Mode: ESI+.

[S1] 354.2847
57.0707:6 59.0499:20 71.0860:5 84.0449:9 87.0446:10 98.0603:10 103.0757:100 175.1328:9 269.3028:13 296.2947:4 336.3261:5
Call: Likely formula C17H36O6 ([M+NH4]+, ion C17H40NO6+). Class: Organooxygen compounds. (p = 0.91). Retention 7.8 min.
Candidates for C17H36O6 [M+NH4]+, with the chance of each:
  CCCCOCCOCCOCOCCOCCOCCCC: 41%
  other: 59%
Assigned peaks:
  m/z 175.1328 C9H19O3+
  m/z 103.0757 C5H11O2+
  m/z 87.0446 C4H7O2+
  m/z 71.0860 C5H11+
  m/z 59.0499 C3H7O+
  m/z 57.0707 C4H9+

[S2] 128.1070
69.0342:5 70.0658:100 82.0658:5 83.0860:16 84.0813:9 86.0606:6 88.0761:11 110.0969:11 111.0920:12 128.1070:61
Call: Composition C7H14NO+; not identified further. (p = 0.99). Retention 7.9 min.
Assigned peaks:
  m/z 128.1070 C7H14NO+ (precursor)
  m/z 110.0969 C7H12N+
  m/z 88.0761 C4H10NO+
  m/z 86.0606 C4H8NO+
  m/z 84.0813 C5H10N+
  m/z 83.0860 C6H11+
  m/z 82.0658 C5H8N+
  m/z 70.0658 C4H8N+
  m/z 69.0342 C4H5O+

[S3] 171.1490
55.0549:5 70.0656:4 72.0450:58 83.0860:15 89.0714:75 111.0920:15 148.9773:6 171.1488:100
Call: Likely formula C9H18N2O ([M+H]+, ion C9H19N2O+). (p = 0.92). Retention 7.9 min.
Candidates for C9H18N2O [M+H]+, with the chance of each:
  3-Cyclohexyl-1,1-dimethylurea, CN(C)C(=O)NC1CCCCC1: 28%
  other: 72%
Assigned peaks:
  m/z 171.1488 C9H19N2O+ (precursor)
  m/z 111.0920 C6H11N2+
  m/z 89.0714 C3H9N2O+
  m/z 83.0860 C6H11+
  m/z 72.0450 C3H6NO+
  m/z 70.0656 C4H8N+
  m/z 55.0549 C4H7+

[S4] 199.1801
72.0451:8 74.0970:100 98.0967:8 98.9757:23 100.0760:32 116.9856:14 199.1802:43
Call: Likely formula C11H22N2O ([M+H]+, ion C11H23N2O+). (p = 0.97). Retention 7.9 min.
Candidates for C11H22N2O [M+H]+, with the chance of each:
  3-cyclohexyl-1,1-diethylurea, CCN(CC)C(=O)NC1CCCCC1: 14%
  other: 86%
Assigned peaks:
  m/z 199.1802 C11H23N2O+ (precursor)
  m/z 100.0760 C5H10NO+
  m/z 98.0967 C6H12N+
  m/z 74.0970 C4H12N+
  m/z 72.0451 C3H6NO+

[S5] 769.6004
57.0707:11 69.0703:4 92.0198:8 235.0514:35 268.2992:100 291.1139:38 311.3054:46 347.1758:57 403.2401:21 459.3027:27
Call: Unknown. Retention 7.8 min.

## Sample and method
Organism or sample type: Homo sapiens
Acquired on: Q-Exactive MS
Study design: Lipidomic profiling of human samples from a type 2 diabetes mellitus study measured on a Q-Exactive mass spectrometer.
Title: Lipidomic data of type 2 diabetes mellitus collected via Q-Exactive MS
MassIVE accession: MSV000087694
